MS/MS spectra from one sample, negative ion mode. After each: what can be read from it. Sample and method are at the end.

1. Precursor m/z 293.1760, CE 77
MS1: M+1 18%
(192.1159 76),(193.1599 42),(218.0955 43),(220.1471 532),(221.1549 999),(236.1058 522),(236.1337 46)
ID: Formula C15H22O2 ([M+CH3COO]-), rings plus double bonds: 5. No structure assigned. RT 351 s.
Fragment ions: 236.1058 C13H16O4-•; 221.1549 C14H21O2-; 220.1471 C14H20O2-•; 193.1599 C13H21O-

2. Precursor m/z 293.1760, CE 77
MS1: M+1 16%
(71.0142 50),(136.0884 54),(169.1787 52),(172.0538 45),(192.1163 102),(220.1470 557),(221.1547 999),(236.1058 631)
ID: Not annotated. RT 340 s.

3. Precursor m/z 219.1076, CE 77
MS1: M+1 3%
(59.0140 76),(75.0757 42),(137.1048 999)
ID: No confident match or formula. RT 332 s.

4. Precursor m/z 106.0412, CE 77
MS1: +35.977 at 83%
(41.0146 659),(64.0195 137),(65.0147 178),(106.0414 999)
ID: Ion formula C5H4N3-; adduct and structure open. RT 317 s.
Fragment ions: 106.0414 C5H4N3- precursor; 65.0147 C3HN2-; 64.0195 C4H2N-

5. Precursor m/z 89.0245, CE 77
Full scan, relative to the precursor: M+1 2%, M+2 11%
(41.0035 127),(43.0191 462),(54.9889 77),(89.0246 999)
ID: Ion formula C3H5O3-; adduct and structure open. RT 346 s.
Fragment ions: 89.0246 C3H5O3- precursor; 43.0191 C2H3O-; 41.0035 C2HO-

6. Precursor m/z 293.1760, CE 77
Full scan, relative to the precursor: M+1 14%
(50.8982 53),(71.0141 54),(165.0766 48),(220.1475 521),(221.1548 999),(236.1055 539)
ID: The ion is best explained as C17H25O4-. RT 321 s.
Fragment ions: 236.1055 C13H16O4-•; 221.1548 C14H21O2-; 220.1475 C14H20O2-•; 71.0141 C3H3O2-

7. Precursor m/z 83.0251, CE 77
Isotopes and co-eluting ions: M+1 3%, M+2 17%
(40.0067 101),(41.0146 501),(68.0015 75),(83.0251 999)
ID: C3H3N2O-; most likely C3H4N2O as [M-H]-. No structure assigned. RT 350 s.
Chance of each structure for C3H4N2O [M-H]-: 43% N-cyanoacetamide, CC(=O)NC#N; 57% none of these
Fragment ions: 83.0251 C3H3N2O- precursor; 68.0015 C2N2O-•

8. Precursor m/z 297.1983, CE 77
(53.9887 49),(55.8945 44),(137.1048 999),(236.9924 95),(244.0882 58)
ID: No annotation. RT 342 s.

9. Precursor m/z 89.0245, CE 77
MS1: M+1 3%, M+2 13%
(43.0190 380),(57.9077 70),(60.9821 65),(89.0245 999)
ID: Ion formula C3H5O3-; adduct and structure open. RT 343 s.
Fragment ions: 89.0245 C3H5O3- precursor; 43.0190 C2H3O-

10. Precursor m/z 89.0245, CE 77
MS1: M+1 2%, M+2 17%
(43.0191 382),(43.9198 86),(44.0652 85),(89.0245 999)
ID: Ion formula C3H5O3-; adduct and structure open. RT 320 s.
Fragment ions: 89.0245 C3H5O3- precursor; 43.0191 C2H3O-

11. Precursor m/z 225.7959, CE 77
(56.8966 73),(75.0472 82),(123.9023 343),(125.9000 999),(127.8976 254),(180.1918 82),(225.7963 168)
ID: Unknown. RT 345 s.

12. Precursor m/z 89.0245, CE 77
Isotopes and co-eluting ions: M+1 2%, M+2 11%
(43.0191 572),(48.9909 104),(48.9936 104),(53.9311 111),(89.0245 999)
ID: Ion formula C3H5O3-; adduct and structure open. RT 332 s.
Fragment ions: 89.0245 C3H5O3- precursor; 48.9936 HO3-; 43.0191 C2H3O-

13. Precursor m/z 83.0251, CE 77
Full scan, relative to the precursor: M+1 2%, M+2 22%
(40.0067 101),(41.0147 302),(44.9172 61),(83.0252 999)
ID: Ion formula C3H3N2O-; adduct and structure open. RT 335 s.
Chance of each structure for C3H4N2O [M-H]-: 28% 1,3-Dihydroimidazol-2-one, O=c1[nH]cc[nH]1; 5% Cyanoacetamide, N#CCC(N)=O; 4% 4H-1,3-oxazol-5-imine, N=C1CN=CO1; 63% none of these

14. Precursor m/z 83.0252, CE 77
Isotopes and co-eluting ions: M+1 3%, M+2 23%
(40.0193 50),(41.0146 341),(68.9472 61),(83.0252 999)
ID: Ion formula C3H3N2O-; adduct and structure open. RT 343 s.
Chance of each structure for C3H4N2O [M-H]-: 28% 1,3-Dihydroimidazol-2-one, O=c1[nH]cc[nH]1; 4% Cyanoacetamide, N#CCC(N)=O; 4% 4H-1,3-oxazol-5-imine, N=C1CN=CO1; 64% none of these
Fragment ions: 83.0252 C3H3N2O- precursor; 40.0193 C2H2N-

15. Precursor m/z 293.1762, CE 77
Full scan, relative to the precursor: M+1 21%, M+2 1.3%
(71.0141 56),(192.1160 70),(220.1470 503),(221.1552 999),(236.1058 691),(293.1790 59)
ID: Not annotated. RT 311 s.

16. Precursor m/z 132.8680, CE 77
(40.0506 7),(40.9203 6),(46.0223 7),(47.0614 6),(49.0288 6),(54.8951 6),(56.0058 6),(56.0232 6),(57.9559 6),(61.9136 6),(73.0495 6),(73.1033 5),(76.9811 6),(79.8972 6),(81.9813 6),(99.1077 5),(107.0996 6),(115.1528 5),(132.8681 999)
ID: Unassigned. RT 347 s.

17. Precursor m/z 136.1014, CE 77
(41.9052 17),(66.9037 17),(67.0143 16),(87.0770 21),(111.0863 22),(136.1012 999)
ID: No confident match or formula. RT 313 s.

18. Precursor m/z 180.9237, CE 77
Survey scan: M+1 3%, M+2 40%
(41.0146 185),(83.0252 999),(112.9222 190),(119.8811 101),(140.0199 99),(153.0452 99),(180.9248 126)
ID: Unassigned. RT 335 s.

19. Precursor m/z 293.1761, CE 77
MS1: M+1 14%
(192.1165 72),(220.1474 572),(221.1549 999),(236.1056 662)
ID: C17H25O4-; most likely C17H26O4 as [M-H]-. No structure assigned. RT 333 s.
Chance of each structure for C17H26O4 [M-H]-: 36% CC(C)(C)C1=CC(O)(CCC(=O)O)C=C(C(C)(C)C)C1=O; 4% CCOC(=O)C1=CC(O)(C(C)(C)C)C(=O)C(C(C)(C)C)=C1; 4% (3,5-ditert-butyl-4-hydroxyphenyl) 3-hydroxypropanoate, CC(C)(C)c1cc(OC(=O)CCO)cc(C(C)(C)C)c1O; 56% none of these
Fragment ions: 236.1056 C13H16O4-•; 221.1549 C14H21O2-; 220.1474 C14H20O2-•

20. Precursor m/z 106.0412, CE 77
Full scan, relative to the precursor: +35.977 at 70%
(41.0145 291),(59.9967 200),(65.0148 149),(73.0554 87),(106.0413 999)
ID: C5H4N3-; most likely C5H5N3 as [M-H]-. No structure assigned. RT 339 s.
Fragment ions: 106.0413 C5H4N3- precursor; 65.0148 C3HN2-

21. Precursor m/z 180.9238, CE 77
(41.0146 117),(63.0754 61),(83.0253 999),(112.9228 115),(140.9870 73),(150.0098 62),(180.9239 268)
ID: Unassigned. RT 327 s.

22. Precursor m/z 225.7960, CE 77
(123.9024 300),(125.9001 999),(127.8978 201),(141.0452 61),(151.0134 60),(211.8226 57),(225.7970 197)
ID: Unknown. RT 315 s.

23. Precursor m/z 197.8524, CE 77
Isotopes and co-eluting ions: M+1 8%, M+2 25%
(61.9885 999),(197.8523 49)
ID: Unknown. RT 340 s.

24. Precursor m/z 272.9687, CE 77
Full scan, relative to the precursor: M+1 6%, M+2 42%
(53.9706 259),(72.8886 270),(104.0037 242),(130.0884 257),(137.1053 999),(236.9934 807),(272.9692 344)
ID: No confident match or formula. RT 315 s.

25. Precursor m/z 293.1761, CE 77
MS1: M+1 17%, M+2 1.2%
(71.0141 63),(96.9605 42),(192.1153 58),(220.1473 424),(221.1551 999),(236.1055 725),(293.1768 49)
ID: Unassigned. RT 314 s.

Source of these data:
Sample origin: Escherichia coli
MS platform: Thermo Orbitrap Exploris 240
Treatment: untreated growth control
Strain: clinical isolate
Time: 4 h
Material: bacterial cell pellet
Title: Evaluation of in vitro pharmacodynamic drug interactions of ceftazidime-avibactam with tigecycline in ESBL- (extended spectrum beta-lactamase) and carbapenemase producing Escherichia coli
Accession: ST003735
